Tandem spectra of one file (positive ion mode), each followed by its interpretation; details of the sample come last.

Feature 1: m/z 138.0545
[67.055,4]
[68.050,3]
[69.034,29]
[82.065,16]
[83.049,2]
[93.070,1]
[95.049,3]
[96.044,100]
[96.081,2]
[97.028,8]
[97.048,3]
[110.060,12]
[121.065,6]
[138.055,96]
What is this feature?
Composition C7H8NO2+; not identified further. Confidence 1.00. It comes off at 0.2 min.
Peak assignments: 69.034: C4H5O+ loss of C3H3NO | 82.065: C5H8N+ loss of C2O2 | 96.044: C5H6NO+ loss of C2H2O | 97.028: C5H5O2+ loss of C2H3N | 110.060: C6H8NO+ loss of CO | 138.055: C7H8NO2+ (precursor)

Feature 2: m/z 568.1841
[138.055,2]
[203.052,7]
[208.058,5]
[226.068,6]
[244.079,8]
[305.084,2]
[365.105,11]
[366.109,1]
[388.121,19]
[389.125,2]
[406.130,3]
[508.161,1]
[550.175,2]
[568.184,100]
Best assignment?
[M+Na]+ of Glycan Lacto-N-triaose (C20H35NO16); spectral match. CC(=O)NC1C(OC2C(O)C(CO)OC(OC3C(CO)OC(O)C(O)C3O)C2O)OC(CO)C(O)C1O A positional isomer or stereoisomer could give the same spectrum. (Organic oxygen compounds > Organooxygen compounds). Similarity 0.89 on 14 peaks. It comes off at 0.3 min.
Peak assignments: 138.055: C7H8NO2+ | 203.052: C6H12NaO6+ | 226.068: C8H13NNaO5+ | 244.079: C8H15NNaO6+ | 305.084: C10H18NaO9+ | 365.105: C12H22NaO11+ | 388.121: C14H23NNaO10+ | 406.130: C14H25NNaO11+ | 550.175: C20H33NNaO15+ loss of H2O | 568.184: C20H35NNaO16+ (precursor)

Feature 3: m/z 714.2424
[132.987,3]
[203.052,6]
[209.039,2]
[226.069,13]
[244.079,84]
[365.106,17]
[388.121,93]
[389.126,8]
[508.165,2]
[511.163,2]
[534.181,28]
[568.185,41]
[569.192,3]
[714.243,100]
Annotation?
[M+Na]+ of Glycan A-Type II Tetrasaccharide (C26H45NO20); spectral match. CC(=O)NC1C(OC2C(O)C(CO)OC(OC3C(CO)OC(O)C(O)C3O)C2OC2OC(C)C(O)C(O)C2O)OC(CO)C(O)C1O Regioisomers cannot be ruled out by MS2. (Organic oxygen compounds > Organooxygen compounds). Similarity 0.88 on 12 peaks. It comes off at 0.3 min.
Peak assignments: 203.052: C6H12NaO6+ | 226.069: C8H13NNaO5+ | 244.079: C8H15NNaO6+ | 365.106: C12H22NaO11+ | 388.121: C14H23NNaO10+ | 511.163: C18H32NaO15+ | 534.181: C20H33NNaO14+ | 568.185: C20H35NNaO16+ | 569.192: C19H37O19+ | 714.243: C26H45NNaO20+ (precursor)

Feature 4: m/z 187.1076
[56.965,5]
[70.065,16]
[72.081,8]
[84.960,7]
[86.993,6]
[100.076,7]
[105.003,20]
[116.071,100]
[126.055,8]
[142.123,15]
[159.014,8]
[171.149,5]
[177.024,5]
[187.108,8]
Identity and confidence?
C8H15N2O3+; most likely C8H14N2O3 as [M+H]+. No structure assigned. Likely class: Carboxylic acids and derivatives. Confidence 0.98. It comes off at 0.4 min.
Chance of each structure for C8H14N2O3 [M+H]+: Alanyl-proline, CC(N)C(=O)N1CCCC1C(=O)O 0.41 | 1-[2-(methylamino)acetyl]pyrrolidine-2-carboxylic acid, CNCC(=O)N1CCCC1C(=O)O 0.13 | none of these 0.46
Peak assignments: 70.065: C4H8N+ | 72.081: C4H10N+ | 100.076: C5H10NO+ loss of C3H5NO2 | 116.071: C5H10NO2+ loss of C3H5NO | 126.055: C6H8NO2+ loss of C2H7NO | 187.108: C8H15N2O3+ (precursor)

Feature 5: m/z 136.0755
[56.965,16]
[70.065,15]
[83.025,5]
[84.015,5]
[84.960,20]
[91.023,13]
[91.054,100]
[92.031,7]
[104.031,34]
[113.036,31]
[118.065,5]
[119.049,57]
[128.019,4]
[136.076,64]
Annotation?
Composition C8H10NO+; not identified further. Possibly formed in the source. Confidence 1.00. It comes off at 0.4 min.
Peak assignments: 70.065: C4H8N+ loss of C4H2O | 91.054: C7H7+ loss of CH3NO | 118.065: C8H8N+ loss of H2O | 119.049: C8H7O+ loss of NH3 | 136.076: C8H10NO+ (precursor)

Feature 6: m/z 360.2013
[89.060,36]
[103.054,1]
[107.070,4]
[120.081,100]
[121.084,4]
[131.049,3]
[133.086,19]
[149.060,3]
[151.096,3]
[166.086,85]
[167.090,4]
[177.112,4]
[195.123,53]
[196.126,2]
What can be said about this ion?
The ion is best explained as C17H30NO7+. It comes off at 0.5 min.
Peak assignments: 89.060: C4H9O2+ | 107.070: C4H11O3+ | 166.086: C9H12NO2+ | 195.123: C8H19O5+

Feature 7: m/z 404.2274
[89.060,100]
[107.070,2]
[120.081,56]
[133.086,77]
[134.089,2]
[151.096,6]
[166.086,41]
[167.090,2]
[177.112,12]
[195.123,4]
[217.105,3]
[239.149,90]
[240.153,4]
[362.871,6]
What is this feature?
Level 4: C19H34NO8+. It comes off at 0.6 min.
Peak assignments: 89.060: C4H9O2+ | 151.096: C6H15O4+ | 166.086: C9H12NO2+ | 195.123: C8H19O5+ | 239.149: C10H23O6+

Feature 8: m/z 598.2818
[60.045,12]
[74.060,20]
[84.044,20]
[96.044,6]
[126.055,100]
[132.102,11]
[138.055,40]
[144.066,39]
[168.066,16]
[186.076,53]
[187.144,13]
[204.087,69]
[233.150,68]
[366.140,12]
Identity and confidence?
C24H44N3O14+; most likely C24H43N3O14 as [M+H]+. No structure assigned. Likely class: Organooxygen compounds. Confidence 1.00. It comes off at 0.6 min.
Chance of each structure for C24H43N3O14 [M+H]+: CCC(C)C(NC(=O)C(N)C(C)OC1OC(CO)C(O)C(OC2OC(CO)C(O)C(O)C2O)C1NC(C)=O)C(=O)O (in silico) 0.08 | CC(=O)NC1C(OC(C)C(N)C(=O)NC(CC(C)C)C(=O)O)OC(CO)C(O)C1OC1OC(CO)C(O)C(O)C1O (in silico) 0.04 | none of these 0.88
Peak assignments: 60.045: C2H6NO+ | 74.060: C3H8NO+ | 84.044: C4H6NO+ | 96.044: C5H6NO+ | 126.055: C6H8NO2+ | 132.102: C6H14NO2+ | 138.055: C7H8NO2+ | 144.066: C6H10NO3+ | 168.066: C8H10NO3+ | 186.076: C8H12NO4+ | 187.144: C9H19N2O2+ | 204.087: C8H14NO5+ | 233.150: C10H21N2O4+ | 366.140: C14H24NO10+

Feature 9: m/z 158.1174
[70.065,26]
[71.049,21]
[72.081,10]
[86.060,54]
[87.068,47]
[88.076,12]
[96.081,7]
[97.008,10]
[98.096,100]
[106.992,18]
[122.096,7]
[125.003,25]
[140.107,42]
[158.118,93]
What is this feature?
C8H16NO2+; most likely C8H15NO2 as [M+H]+. No structure assigned. Confidence 0.77. It comes off at 0.6 min.
Peak assignments: 70.065: C4H8N+ loss of C4H8O2 | 71.049: C4H7O+ loss of C4H9NO | 72.081: C4H10N+ loss of C4H6O2 | 86.060: C4H8NO+ loss of C4H8O | 88.076: C4H10NO+ loss of C4H6O | 96.081: C6H10N+ loss of C2H6O2 | 98.096: C6H12N+ loss of C2H4O2 | 122.096: C8H12N+ loss of 2 H2O | 140.107: C8H14NO+ loss of H2O | 158.118: C8H16NO2+ (precursor)

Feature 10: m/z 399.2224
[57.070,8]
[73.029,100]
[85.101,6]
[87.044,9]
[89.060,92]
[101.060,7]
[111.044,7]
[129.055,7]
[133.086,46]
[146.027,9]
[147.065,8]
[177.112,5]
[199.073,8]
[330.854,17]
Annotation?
C17H35O10+; most likely C17H34O10 as [M+H]+. No structure assigned. Confidence 0.90. It comes off at 1.6 min.
Chance of each structure for C17H34O10 [M+H]+: O=COCCOCCOCCOCCOCCOCCOCCOCCO (in silico) 0.17 | O=C(O)CCOCCOCCOCCOCCOCCOCCOCCO 0.15 | none of these 0.68
Peak assignments: 57.070: C4H9+ | 73.029: C3H5O2+ | 85.101: C6H13+ | 87.044: C4H7O2+ | 89.060: C4H9O2+ | 101.060: C5H9O2+ | 111.044: C6H7O2+ | 129.055: C6H9O3+ | 147.065: C6H11O4+

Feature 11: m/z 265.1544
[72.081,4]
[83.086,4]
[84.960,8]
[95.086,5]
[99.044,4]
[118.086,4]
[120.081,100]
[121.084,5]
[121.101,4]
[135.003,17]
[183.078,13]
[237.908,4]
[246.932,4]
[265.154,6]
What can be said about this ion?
C14H21N2O3+; most likely C14H20N2O3 as [M+H]+. No structure assigned. Likely class: Carboxylic acids and derivatives. Confidence 0.96. It comes off at 1.7 min.
Chance of each structure for C14H20N2O3 [M+H]+: Phenylalanylvaline, CC(C)C(NC(=O)C(N)Cc1ccccc1)C(=O)O 0.29 | none of these 0.71
Peak assignments: 95.086: C7H11+ | 99.044: C5H7O2+ | 120.081: C8H10N+ | 265.154: C14H21N2O3+ (precursor)

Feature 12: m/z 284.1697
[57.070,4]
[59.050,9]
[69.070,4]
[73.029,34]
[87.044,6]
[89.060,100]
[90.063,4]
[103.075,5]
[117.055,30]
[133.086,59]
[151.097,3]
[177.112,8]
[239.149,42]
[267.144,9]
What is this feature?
C11H26NO7+; most likely C11H22O7 as [M+NH4]+. No structure assigned. Confidence 0.97. It comes off at 1.8 min.
Chance of each structure for C11H22O7 [M+NH4]+: O=COCCOCCOCCOCCOCCO (in silico) 0.13 | COC(=O)COCCOCCOCCOCCO 0.06 | none of these 0.81
Peak assignments: 59.050: C3H7O+ | 73.029: C3H5O2+ | 87.044: C4H7O2+ | 89.060: C4H9O2+ | 103.075: C5H11O2+ | 117.055: C5H9O3+ | 239.149: C10H23O6+ loss of CH3NO | 267.144: C11H23O7+ loss of NH3

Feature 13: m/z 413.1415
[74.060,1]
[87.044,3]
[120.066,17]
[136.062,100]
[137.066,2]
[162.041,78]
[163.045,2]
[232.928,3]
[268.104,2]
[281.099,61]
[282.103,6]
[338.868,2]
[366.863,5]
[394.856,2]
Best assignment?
C15H20N6O8, seen as [M+H]+. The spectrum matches N6-Threonylcarbamoyladenosine, CC(O)C(NC(=O)Nc1ncnc2c1ncn2C1OC(CO)C(O)C1O)C(=O)O (MSI level 2). Belongs to Nucleosides, nucleotides, and analogues > Purine nucleosides. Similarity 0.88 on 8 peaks. It comes off at 1.8 min.
Peak assignments: 74.060: C3H8NO+ | 120.066: C4H10NO3+ | 136.062: C5H6N5+ protonated adenine | 162.041: C6H4N5O+ | 281.099: C10H13N6O4+

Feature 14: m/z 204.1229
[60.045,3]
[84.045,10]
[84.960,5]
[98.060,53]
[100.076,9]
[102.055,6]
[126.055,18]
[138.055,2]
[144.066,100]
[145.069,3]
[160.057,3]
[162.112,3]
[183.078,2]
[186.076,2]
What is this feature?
Composition C9H18NO4+; not identified further. Likely class: Carboxylic acids and derivatives. Confidence 1.00. It comes off at 2.0 min.
Peak assignments: 84.045: C4H6NO+ | 98.060: C5H8NO+ | 100.076: C5H10NO+ | 102.055: C4H8NO2+ | 126.055: C6H8NO2+ loss of C3H10O2 | 144.066: C6H10NO3+ loss of C3H8O

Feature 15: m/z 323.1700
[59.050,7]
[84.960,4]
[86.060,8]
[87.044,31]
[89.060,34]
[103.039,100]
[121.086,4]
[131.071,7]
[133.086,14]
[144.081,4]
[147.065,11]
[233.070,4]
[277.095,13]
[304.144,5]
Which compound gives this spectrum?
Composition C14H27O8+; not identified further. Confidence 1.00. It comes off at 2.0 min.
Chance of each structure for C14H26O8 [M+H]+: 1,4,7,10,13,16,19-heptaoxacyclohenicosan-2-one, O=C1COCCOCCOCCOCCOCCOCCO1 0.43 | none of these 0.57
Peak assignments: 59.050: C3H7O+ | 87.044: C4H7O2+ | 89.060: C4H9O2+ | 103.039: C4H7O3+ | 131.071: C6H11O3+ | 147.065: C6H11O4+

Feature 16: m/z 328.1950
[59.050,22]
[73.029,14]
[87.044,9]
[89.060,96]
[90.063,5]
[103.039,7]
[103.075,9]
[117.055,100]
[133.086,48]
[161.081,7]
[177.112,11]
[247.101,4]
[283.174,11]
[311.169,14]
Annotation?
C13H30NO8+; most likely C13H26O8 as [M+NH4]+. No structure assigned. Confidence 0.99. It comes off at 2.4 min.
Chance of each structure for C13H26O8 [M+NH4]+: O=COCCOCCOCCOCCOCCOCCO 0.45 | COC(=O)COCCOCCOCCOCCOCCO 0.11 | none of these 0.44
Peak assignments: 59.050: C3H7O+ | 73.029: C3H5O2+ | 87.044: C4H7O2+ | 89.060: C4H9O2+ | 103.039: C4H7O3+ | 103.075: C5H11O2+ | 117.055: C5H9O3+ | 161.081: C7H13O4+ | 283.174: C12H27O7+ loss of CH3NO | 311.169: C13H27O8+ loss of NH3

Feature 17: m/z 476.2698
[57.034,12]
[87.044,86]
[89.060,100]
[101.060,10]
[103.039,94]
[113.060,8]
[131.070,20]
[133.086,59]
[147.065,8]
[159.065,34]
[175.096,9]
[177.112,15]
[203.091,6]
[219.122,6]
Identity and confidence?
C19H42NO12+; most likely C19H38O12 as [M+NH4]+. No structure assigned. Confidence 0.94. It comes off at 2.5 min.
Peak assignments: 57.034: C3H5O+ | 87.044: C4H7O2+ | 89.060: C4H9O2+ | 101.060: C5H9O2+ | 103.039: C4H7O3+ | 113.060: C6H9O2+ | 131.070: C6H11O3+ | 147.065: C6H11O4+ | 159.065: C7H11O4+ | 175.096: C8H15O4+ | 203.091: C9H15O5+ | 219.122: C10H19O5+

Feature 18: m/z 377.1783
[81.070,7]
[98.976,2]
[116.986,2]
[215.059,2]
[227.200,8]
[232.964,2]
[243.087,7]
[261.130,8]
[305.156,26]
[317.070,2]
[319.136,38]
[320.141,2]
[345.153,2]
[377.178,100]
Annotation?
C15H30NaO9+; most likely C15H30O9 as [M+Na]+. No structure assigned. Confidence 0.97. It comes off at 2.5 min.
Chance of each structure for C15H30O9 [M+Na]+: O=C(O)CCOCCOCCOCCOCCOCCOCCO 0.13 | none of these 0.87
Peak assignments: 81.070: C6H9+ | 261.130: C10H22NaO6+ | 305.156: C12H26NaO7+ loss of C3H4O2 | 319.136: C12H24NaO8+ loss of C3H6O | 345.153: C14H26NaO8+ loss of CH4O | 377.178: C15H30NaO9+ (precursor)

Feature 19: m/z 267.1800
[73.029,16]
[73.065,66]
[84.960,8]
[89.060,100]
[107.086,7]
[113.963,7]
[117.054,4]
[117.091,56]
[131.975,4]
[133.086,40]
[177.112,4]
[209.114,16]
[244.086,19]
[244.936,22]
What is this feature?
Composition C12H27O6+; not identified further. Likely class: Organooxygen compounds. Confidence 1.00. It comes off at 2.5 min.
Peak assignments: 73.029: C3H5O2+ | 73.065: C4H9O+ | 89.060: C4H9O2+ | 107.086: C8H11+ | 117.091: C6H13O2+

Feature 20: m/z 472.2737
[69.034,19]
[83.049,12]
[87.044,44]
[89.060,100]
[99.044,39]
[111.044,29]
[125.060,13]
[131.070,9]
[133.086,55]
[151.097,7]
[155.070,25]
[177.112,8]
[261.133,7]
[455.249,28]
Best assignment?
C20H42NO11+; most likely C20H38O11 as [M+NH4]+. No structure assigned. Confidence 0.97. It comes off at 2.6 min.
Chance of each structure for C20H38O11 [M+NH4]+: OCCOCCOCCOCCOC1COC2C(OCCOCCOCCO)COC12 (in silico) 0.12 | OCCOCCOCCOCCOC=COC=COCCOCCOCCOCCO (in silico) 0.03 | none of these 0.85
Peak assignments: 69.034: C4H5O+ | 83.049: C5H7O+ | 87.044: C4H7O2+ | 89.060: C4H9O2+ | 99.044: C5H7O2+ | 111.044: C6H7O2+ | 125.060: C7H9O2+ | 131.070: C6H11O3+ | 151.097: C6H15O4+ | 155.070: C8H11O3+ | 455.249: C20H39O11+ loss of NH3

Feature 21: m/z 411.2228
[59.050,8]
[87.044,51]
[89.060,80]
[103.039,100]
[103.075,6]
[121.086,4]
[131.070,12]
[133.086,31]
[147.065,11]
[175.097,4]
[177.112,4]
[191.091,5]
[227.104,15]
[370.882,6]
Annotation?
C18H35O10+; most likely C18H34O10 as [M+H]+. No structure assigned. Confidence 0.91. It comes off at 2.6 min.
Chance of each structure for C18H34O10 [M+H]+: O=C1COCCOCCOCCOCCOCCOCCOCCOCCO1 (in silico) 0.15 | none of these 0.85
Peak assignments: 59.050: C3H7O+ | 87.044: C4H7O2+ | 89.060: C4H9O2+ | 103.039: C4H7O3+ | 103.075: C5H11O2+ | 131.070: C6H11O3+ | 147.065: C6H11O4+ | 175.097: C8H15O4+ | 191.091: C8H15O5+

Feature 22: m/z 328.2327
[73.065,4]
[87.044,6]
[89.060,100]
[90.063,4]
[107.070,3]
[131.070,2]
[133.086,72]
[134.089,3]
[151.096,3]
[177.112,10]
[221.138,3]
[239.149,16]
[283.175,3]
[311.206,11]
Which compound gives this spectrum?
C14H34NO7+; most likely C14H30O7 as [M+NH4]+. No structure assigned. Likely class: Organooxygen compounds. Confidence 0.94. It comes off at 2.7 min.
Chance of each structure for C14H30O7 [M+NH4]+: CCOCCOCCOCCOCCOCCOCCO 0.48 | CCC(O)COCCOCCOCCOCCOCCO 0.03 | none of these 0.49
Peak assignments: 87.044: C4H7O2+ | 89.060: C4H9O2+ | 239.149: C10H23O6+ loss of C4H11NO | 311.206: C14H31O7+ loss of NH3

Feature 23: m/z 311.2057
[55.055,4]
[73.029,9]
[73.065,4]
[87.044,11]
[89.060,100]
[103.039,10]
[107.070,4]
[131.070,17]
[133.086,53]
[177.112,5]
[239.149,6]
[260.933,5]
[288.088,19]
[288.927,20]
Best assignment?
Composition C14H31O7+; not identified further. This ion alone may not settle the call. Confidence 0.90. It comes off at 2.7 min.
Peak assignments: 55.055: C4H7+ | 73.029: C3H5O2+ | 73.065: C4H9O+ | 87.044: C4H7O2+ | 89.060: C4H9O2+ | 103.039: C4H7O3+ | 107.070: C4H11O3+ | 131.070: C6H11O3+ | 239.149: C10H23O6+ loss of C4H8O

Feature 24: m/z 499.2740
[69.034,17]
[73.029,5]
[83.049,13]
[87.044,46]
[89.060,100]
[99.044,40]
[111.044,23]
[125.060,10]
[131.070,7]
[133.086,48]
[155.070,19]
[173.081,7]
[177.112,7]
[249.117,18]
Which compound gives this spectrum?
C22H43O12+; most likely C22H42O12 as [M+H]+. No structure assigned. Confidence 0.93. It comes off at 2.7 min.
Chance of each structure for C22H42O12 [M+H]+: OCCOCCOCCOCCOC1COC2C(OCCOCCOCCOCCO)COC12 0.43 | O=C(CCCCC(=O)OCCOCCOCCOCCO)OCCOCCOCCOCCO 0.11 | none of these 0.46
Peak assignments: 69.034: C4H5O+ | 73.029: C3H5O2+ | 83.049: C5H7O+ | 87.044: C4H7O2+ | 89.060: C4H9O2+ | 99.044: C5H7O2+ | 111.044: C6H7O2+ | 125.060: C7H9O2+ | 131.070: C6H11O3+ | 155.070: C8H11O3+ | 173.081: C8H13O4+

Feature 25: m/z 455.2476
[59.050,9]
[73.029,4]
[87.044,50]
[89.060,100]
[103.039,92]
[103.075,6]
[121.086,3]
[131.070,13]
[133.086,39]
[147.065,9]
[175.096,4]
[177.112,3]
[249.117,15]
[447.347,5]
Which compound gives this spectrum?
Composition C20H39O11+; not identified further. Confidence 0.99. It comes off at 2.7 min.
Chance of each structure for C20H38O11 [M+H]+: O=C1COCCOCCOCCOCCOCCOCCOCCOCCOCCO1 (in silico) 0.13 | COC(=O)CCOCCOCCOCCOCCOCCOCCOCCC(=O)OC 0.09 | none of these 0.78
Peak assignments: 59.050: C3H7O+ | 87.044: C4H7O2+ | 89.060: C4H9O2+ | 103.039: C4H7O3+ | 103.075: C5H11O2+ | 131.070: C6H11O3+ | 147.065: C6H11O4+ | 175.096: C8H15O4+

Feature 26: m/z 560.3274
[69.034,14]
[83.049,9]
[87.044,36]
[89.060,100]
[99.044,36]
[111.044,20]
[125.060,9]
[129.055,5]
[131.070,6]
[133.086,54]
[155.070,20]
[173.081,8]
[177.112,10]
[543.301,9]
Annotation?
C24H50NO13+; most likely C24H46O13 as [M+NH4]+. No structure assigned. Confidence 0.98. It comes off at 2.8 min.
Peak assignments: 69.034: C4H5O+ | 83.049: C5H7O+ | 87.044: C4H7O2+ | 89.060: C4H9O2+ | 99.044: C5H7O2+ | 111.044: C6H7O2+ | 125.060: C7H9O2+ | 129.055: C6H9O3+ | 131.070: C6H11O3+ | 155.070: C8H11O3+ | 173.081: C8H13O4+ | 543.301: C24H47O13+ loss of NH3

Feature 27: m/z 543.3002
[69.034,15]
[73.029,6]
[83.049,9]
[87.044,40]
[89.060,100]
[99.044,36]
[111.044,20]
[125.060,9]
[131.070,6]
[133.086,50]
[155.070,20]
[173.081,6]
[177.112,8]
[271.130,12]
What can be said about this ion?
C24H47O13+; most likely C24H46O13 as [M+H]+. No structure assigned. Confidence 0.91. It comes off at 2.8 min.
Chance of each structure for C24H46O13 [M+H]+: OCCOCCOCCOCCOCCOC1COC2C(OCCOCCOCCOCCO)COC12 (in silico) 0.09 | O=C(O)CCCCC(=O)OCCOCCOCCOCCOCCOCCOCCOCCOCCO 0.04 | none of these 0.87
Peak assignments: 69.034: C4H5O+ | 73.029: C3H5O2+ | 83.049: C5H7O+ | 87.044: C4H7O2+ | 89.060: C4H9O2+ | 99.044: C5H7O2+ | 111.044: C6H7O2+ | 125.060: C7H9O2+ | 131.070: C6H11O3+ | 155.070: C8H11O3+ | 173.081: C8H13O4+

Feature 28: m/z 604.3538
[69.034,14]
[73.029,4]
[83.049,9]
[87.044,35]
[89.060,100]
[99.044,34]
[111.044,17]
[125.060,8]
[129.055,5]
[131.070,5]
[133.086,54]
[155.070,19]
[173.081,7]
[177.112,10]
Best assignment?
C26H54NO14+; most likely C26H50O14 as [M+NH4]+. No structure assigned. Confidence 0.97. It comes off at 2.9 min.
Peak assignments: 69.034: C4H5O+ | 73.029: C3H5O2+ | 83.049: C5H7O+ | 87.044: C4H7O2+ | 89.060: C4H9O2+ | 99.044: C5H7O2+ | 111.044: C6H7O2+ | 125.060: C7H9O2+ | 129.055: C6H9O3+ | 131.070: C6H11O3+ | 155.070: C8H11O3+ | 173.081: C8H13O4+

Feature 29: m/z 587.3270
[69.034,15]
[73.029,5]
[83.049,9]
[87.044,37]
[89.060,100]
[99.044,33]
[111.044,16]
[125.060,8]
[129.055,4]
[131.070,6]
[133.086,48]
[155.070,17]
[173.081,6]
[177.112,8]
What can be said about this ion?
Composition C26H51O14+; not identified further. Confidence 0.97. It comes off at 2.9 min.
Peak assignments: 69.034: C4H5O+ | 73.029: C3H5O2+ | 83.049: C5H7O+ | 87.044: C4H7O2+ | 89.060: C4H9O2+ | 99.044: C5H7O2+ | 111.044: C6H7O2+ | 125.060: C7H9O2+ | 129.055: C6H9O3+ | 131.070: C6H11O3+ | 155.070: C8H11O3+ | 173.081: C8H13O4+

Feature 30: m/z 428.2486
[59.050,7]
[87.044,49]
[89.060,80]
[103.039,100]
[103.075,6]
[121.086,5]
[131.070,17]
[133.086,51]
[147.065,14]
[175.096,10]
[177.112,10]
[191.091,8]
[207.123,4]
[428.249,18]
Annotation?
C18H38NO10+; most likely C18H34O10 as [M+NH4]+. No structure assigned. Confidence 0.89. It comes off at 3.0 min.
Chance of each structure for C18H34O10 [M+NH4]+: O=C1COCCOCCOCCOCCOCCOCCOCCOCCO1 (in silico) 0.19 | none of these 0.81
Peak assignments: 59.050: C3H7O+ | 87.044: C4H7O2+ | 89.060: C4H9O2+ | 103.039: C4H7O3+ | 103.075: C5H11O2+ | 121.086: C5H13O3+ | 131.070: C6H11O3+ | 147.065: C6H11O4+ | 175.096: C8H15O4+ | 191.091: C8H15O5+ | 207.123: C9H19O5+ | 428.249: C18H38NO10+ (precursor)

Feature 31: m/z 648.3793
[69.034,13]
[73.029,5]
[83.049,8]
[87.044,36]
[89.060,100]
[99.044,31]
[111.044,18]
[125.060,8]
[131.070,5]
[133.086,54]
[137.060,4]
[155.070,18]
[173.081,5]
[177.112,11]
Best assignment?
C28H58NO15+; most likely C28H54O15 as [M+NH4]+. No structure assigned. Confidence 0.97. It comes off at 3.0 min.
Chance of each structure for C28H54O15 [M+NH4]+: OCCOCCOCCOCCOCCOCCOC1COC2C(OCCOCCOCCOCCOCCO)COC12 (in silico) 0.14 | none of these 0.86
Peak assignments: 69.034: C4H5O+ | 73.029: C3H5O2+ | 83.049: C5H7O+ | 87.044: C4H7O2+ | 89.060: C4H9O2+ | 99.044: C5H7O2+ | 111.044: C6H7O2+ | 125.060: C7H9O2+ | 131.070: C6H11O3+ | 155.070: C8H11O3+ | 173.081: C8H13O4+

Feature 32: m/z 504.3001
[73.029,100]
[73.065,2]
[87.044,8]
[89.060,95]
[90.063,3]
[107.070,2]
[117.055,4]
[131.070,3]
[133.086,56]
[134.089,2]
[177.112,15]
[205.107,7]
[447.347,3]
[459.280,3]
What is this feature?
C21H46NO12+; most likely C21H42O12 as [M+NH4]+. No structure assigned. Likely class: Carboxylic acids and derivatives. Confidence 0.93. It comes off at 3.0 min.
Peak assignments: 73.029: C3H5O2+ | 87.044: C4H7O2+ | 89.060: C4H9O2+ | 117.055: C5H9O3+ | 205.107: C9H17O5+

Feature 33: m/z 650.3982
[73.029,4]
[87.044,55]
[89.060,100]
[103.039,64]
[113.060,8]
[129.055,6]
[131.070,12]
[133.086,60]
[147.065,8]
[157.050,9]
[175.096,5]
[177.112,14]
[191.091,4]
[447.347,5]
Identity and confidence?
C28H60NO15+; most likely C28H56O15 as [M+NH4]+. No structure assigned. Likely class: Carboxylic acids and derivatives. Confidence 0.98. It comes off at 3.0 min.
Chance of each structure for C28H56O15 [M+NH4]+: CCOC(=O)COCCOCCOCCOCCOCCOCCOCCOCCOCCOCCOCCOCCO (in silico) 0.06 | COC(=O)CCOCCOCCOCCOCCOCCOCCOCCOCCOCCOCCOCCOCCO 0.04 | none of these 0.90
Peak assignments: 73.029: C3H5O2+ | 87.044: C4H7O2+ | 89.060: C4H9O2+ | 103.039: C4H7O3+ | 113.060: C6H9O2+ | 129.055: C6H9O3+ | 131.070: C6H11O3+ | 147.065: C6H11O4+ | 157.050: C7H9O4+ | 175.096: C8H15O4+

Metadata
Organism or sample type: Homo sapiens
Instrument: Q Exactive
Study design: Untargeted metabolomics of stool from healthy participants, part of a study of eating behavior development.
Method: C18 RP-UHPLC, Q Exactive, positive mode
Clinical group: healthy
Extract: ethanol-water (9:1)
Material: stool
Dataset: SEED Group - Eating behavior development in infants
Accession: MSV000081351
